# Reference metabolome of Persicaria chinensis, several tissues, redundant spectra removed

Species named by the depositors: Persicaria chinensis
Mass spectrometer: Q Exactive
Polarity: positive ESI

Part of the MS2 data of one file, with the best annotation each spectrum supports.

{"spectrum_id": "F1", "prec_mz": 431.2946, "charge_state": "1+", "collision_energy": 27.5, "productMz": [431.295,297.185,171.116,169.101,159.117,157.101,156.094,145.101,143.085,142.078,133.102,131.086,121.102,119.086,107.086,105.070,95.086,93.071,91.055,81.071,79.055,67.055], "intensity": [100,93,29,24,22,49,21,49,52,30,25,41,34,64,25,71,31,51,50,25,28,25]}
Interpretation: Best ion formula, uncertain: C30H39O2+. Estimated probability 0.76.
Assigned peaks: 67.055: C5H7+; 79.055: C6H7+; 81.071: C6H9+; 91.055: C7H7+; 93.071: C7H9+; 95.086: C7H11+; 105.070: C8H9+; 107.086: C8H11+; 119.086: C9H11+; 121.102: C9H13+; 131.086: C10H11+; 133.102: C10H13+; 142.078: C11H10+•; 143.085: C11H11+; 145.101: C11H13+; 156.094: C12H12+•; 157.101: C12H13+; 159.117: C12H15+; 169.101: C13H13+; 171.116: C13H15+; 297.185: C20H25O2+; 431.295: precursor

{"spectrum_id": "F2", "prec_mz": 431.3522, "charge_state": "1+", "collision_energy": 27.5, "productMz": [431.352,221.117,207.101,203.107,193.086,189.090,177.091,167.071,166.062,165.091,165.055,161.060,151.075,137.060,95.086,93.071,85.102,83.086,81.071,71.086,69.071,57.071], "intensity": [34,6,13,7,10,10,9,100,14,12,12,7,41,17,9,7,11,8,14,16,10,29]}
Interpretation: Ion formula C28H47O3+; adduct and structure open. Estimated probability 0.99.
Assigned peaks: 57.071: C4H9+; 69.071: C5H9+; 71.086: C5H11+; 81.071: C6H9+; 83.086: C6H11+; 85.102: C6H13+; 93.071: C7H9+; 95.086: C7H11+; 137.060: C8H9O2+; 151.075: C9H11O2+; 161.060: C10H9O2+; 165.055: C9H9O3+; 165.091: C10H13O2+; 166.062: C9H10O3+•; 167.071: C9H11O3+; 177.091: C11H13O2+; 189.090: C12H13O2+; 193.086: C11H13O3+; 203.107: C13H15O2+; 207.101: C12H15O3+; 221.117: C13H17O3+; 431.352: precursor

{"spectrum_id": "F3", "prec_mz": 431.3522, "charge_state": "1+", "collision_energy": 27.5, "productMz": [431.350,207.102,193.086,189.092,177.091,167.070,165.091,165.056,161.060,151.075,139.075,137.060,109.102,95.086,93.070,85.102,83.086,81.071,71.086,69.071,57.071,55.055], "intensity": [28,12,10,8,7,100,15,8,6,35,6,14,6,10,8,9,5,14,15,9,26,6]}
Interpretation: Ion formula C28H47O3+; adduct and structure open. Estimated probability 0.99.
Assigned peaks: 55.055: C4H7+; 57.071: C4H9+; 69.071: C5H9+; 71.086: C5H11+; 81.071: C6H9+; 83.086: C6H11+; 85.102: C6H13+; 93.070: C7H9+; 95.086: C7H11+; 109.102: C8H13+; 137.060: C8H9O2+; 139.075: C8H11O2+; 151.075: C9H11O2+; 161.060: C10H9O2+; 165.056: C9H9O3+; 165.091: C10H13O2+; 167.070: C9H11O3+; 177.091: C11H13O2+; 189.092: C12H13O2+; 193.086: C11H13O3+; 207.102: C12H15O3+; 431.350: precursor

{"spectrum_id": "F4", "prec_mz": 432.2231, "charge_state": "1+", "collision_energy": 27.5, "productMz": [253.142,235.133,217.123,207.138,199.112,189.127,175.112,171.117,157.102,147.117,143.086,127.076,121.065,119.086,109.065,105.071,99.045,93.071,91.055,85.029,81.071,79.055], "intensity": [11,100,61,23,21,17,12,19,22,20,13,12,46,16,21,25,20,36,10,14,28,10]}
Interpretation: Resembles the [M+NH4]+ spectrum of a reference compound (C=CC1(C)CC(O)C2C(C)C(=O)OC2C1C(C)=COC1OC(CO)C(O)C(O)C1O, m/z 446.2385); the precursor differs by -CH2. That gives C20H30O9 ([M+NH4]+). Reads as one CH2 fewer (demethylated form or lower homolog). Treat the relationship as a lead only.
Assigned peaks: 79.055: C6H7+; 81.071: C6H9+; 85.029: C4H5O2+; 91.055: C7H7+; 93.071: C7H9+; 105.071: C8H9+; 109.065: C7H9O+; 119.086: C9H11+; 121.065: C8H9O+; 143.086: C11H11+; 147.117: C11H15+; 157.102: C12H13+; 171.117: C13H15+; 175.112: C12H15O+; 189.127: C13H17O+; 199.112: C14H15O+; 207.138: C13H19O2+; 217.123: C14H17O2+; 235.133: C14H19O3+

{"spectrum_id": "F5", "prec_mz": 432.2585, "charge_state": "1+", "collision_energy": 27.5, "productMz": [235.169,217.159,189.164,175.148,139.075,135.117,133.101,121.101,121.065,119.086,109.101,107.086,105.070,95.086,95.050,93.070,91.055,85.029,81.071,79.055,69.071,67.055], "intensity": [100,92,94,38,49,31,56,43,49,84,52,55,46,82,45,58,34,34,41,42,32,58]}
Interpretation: Ion formula C21H38NO8+; adduct and structure open. Likely class: Prenol lipids. Estimated probability 0.99.
Assigned peaks: 67.055: C5H7+; 69.071: C5H9+; 79.055: C6H7+; 81.071: C6H9+; 85.029: C4H5O2+; 91.055: C7H7+; 93.070: C7H9+; 95.050: C6H7O+; 95.086: C7H11+; 105.070: C8H9+; 107.086: C8H11+; 109.101: C8H13+; 119.086: C9H11+; 121.065: C8H9O+; 121.101: C9H13+; 133.101: C10H13+; 135.117: C10H15+; 139.075: C8H11O2+; 175.148: C13H19+; 189.164: C14H21+; 217.159: C15H21O+; 235.169: C15H23O2+

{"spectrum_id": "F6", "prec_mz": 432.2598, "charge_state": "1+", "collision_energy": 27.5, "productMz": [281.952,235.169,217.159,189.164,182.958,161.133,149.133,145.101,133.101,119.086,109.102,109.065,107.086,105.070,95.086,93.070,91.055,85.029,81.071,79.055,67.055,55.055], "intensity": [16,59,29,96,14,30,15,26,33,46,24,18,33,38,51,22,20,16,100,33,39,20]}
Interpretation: C21H38NO8+; most likely C21H34O8 as [M+NH4]+. No structure assigned. Likely class: Prenol lipids. Estimated probability 0.96.
Assigned peaks: 55.055: C4H7+; 67.055: C5H7+; 79.055: C6H7+; 81.071: C6H9+; 85.029: C4H5O2+; 91.055: C7H7+; 93.070: C7H9+; 95.086: C7H11+; 105.070: C8H9+; 107.086: C8H11+; 109.065: C7H9O+; 109.102: C8H13+; 119.086: C9H11+; 133.101: C10H13+; 145.101: C11H13+; 149.133: C11H17+; 161.133: C12H17+; 189.164: C14H21+; 217.159: C15H21O+; 235.169: C15H23O2+

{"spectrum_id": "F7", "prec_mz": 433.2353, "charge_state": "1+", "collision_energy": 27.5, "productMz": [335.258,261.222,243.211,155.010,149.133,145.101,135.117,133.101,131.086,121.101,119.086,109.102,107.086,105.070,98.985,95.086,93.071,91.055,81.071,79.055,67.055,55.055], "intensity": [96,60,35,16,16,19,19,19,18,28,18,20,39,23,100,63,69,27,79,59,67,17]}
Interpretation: C21H38O7P+; most likely C21H37O7P as [M+H]+. No structure assigned. Likely class: Glycerophospholipids. Estimated probability 0.92.
Assigned peaks: 55.055: C4H7+; 67.055: C5H7+; 79.055: C6H7+; 81.071: C6H9+; 91.055: C7H7+; 93.071: C7H9+; 95.086: C7H11+; 98.985: H4O4P+; 105.070: C8H9+; 107.086: C8H11+; 109.102: C8H13+; 119.086: C9H11+; 121.101: C9H13+; 131.086: C10H11+; 133.101: C10H13+; 135.117: C10H15+; 145.101: C11H13+; 149.133: C11H17+; 155.010: C3H8O5P+; 243.211: C18H27+; 261.222: C18H29O+; 335.258: C21H35O3+ (loss of H3PO4)

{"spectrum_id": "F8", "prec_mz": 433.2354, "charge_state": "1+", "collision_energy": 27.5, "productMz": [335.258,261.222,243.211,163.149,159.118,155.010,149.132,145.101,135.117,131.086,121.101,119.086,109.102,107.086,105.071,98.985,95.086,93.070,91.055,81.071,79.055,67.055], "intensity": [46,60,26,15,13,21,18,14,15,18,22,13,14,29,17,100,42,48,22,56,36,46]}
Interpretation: C21H38O7P+; most likely C21H37O7P as [M+H]+. No structure assigned. Likely class: Glycerophospholipids. Estimated probability 0.92.
Assigned peaks: 67.055: C5H7+; 79.055: C6H7+; 81.071: C6H9+; 91.055: C7H7+; 93.070: C7H9+; 95.086: C7H11+; 98.985: H4O4P+; 105.071: C8H9+; 107.086: C8H11+; 109.102: C8H13+; 119.086: C9H11+; 121.101: C9H13+; 131.086: C10H11+; 135.117: C10H15+; 145.101: C11H13+; 149.132: C11H17+; 155.010: C3H8O5P+; 159.118: C12H15+; 163.149: C12H19+; 243.211: C18H27+; 261.222: C18H29O+; 335.258: C21H35O3+ (loss of H3PO4)

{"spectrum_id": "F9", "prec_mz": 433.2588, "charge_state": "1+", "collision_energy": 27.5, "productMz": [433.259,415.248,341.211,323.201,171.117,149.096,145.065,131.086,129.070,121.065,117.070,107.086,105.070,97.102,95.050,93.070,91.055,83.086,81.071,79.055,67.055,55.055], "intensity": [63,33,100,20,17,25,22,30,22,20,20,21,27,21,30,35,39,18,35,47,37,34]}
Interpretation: Ion formula C25H37O6+; adduct and structure open. Estimated probability 1.00.
Assigned peaks: 55.055: C4H7+; 67.055: C5H7+; 79.055: C6H7+; 81.071: C6H9+; 83.086: C6H11+; 91.055: C7H7+; 93.070: C7H9+; 95.050: C6H7O+; 97.102: C7H13+; 105.070: C8H9+; 107.086: C8H11+; 117.070: C9H9+; 121.065: C8H9O+; 129.070: C10H9+; 131.086: C10H11+; 145.065: C10H9O+; 149.096: C10H13O+; 171.117: C13H15+; 323.201: C22H27O2+; 341.211: C22H29O3+ (loss of C3H8O3); 415.248: C25H35O5+ (loss of H2O); 433.259: precursor

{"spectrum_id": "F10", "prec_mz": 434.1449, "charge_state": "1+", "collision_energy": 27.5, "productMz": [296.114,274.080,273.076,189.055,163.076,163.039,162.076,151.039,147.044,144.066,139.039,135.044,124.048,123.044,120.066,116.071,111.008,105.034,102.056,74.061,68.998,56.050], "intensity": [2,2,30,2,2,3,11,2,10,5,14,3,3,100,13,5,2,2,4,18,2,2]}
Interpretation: C21H24NO9+; most likely C21H23NO9 as [M+H]+. No structure assigned. Estimated probability 0.93.
Assigned peaks: 74.061: C3H8NO+; 102.056: C4H8NO2+; 116.071: C5H10NO2+; 120.066: C4H10NO3+; 123.044: C7H7O2+; 139.039: C7H7O3+; 144.066: C6H10NO3+; 147.044: C9H7O2+; 162.076: C6H12NO4+; 273.076: C15H13O5+

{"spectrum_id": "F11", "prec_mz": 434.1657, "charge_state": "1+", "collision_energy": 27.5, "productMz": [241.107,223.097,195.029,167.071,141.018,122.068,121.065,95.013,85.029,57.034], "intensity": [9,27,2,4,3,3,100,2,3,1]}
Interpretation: C18H28NO11+; most likely C18H24O11 as [M+NH4]+. No structure assigned. Likely class: Organooxygen compounds. Estimated probability 0.99.
Assigned peaks: 121.065: C8H9O+; 167.071: C9H11O3+; 223.097: C12H15O4+; 241.107: C12H17O5+

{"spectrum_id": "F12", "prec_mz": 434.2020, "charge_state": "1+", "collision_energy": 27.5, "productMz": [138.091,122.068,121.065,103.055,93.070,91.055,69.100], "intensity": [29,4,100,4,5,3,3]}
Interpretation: Level 4: C19H32NO10+.
Assigned peaks: 93.070: C7H9+; 121.065: C8H9O+
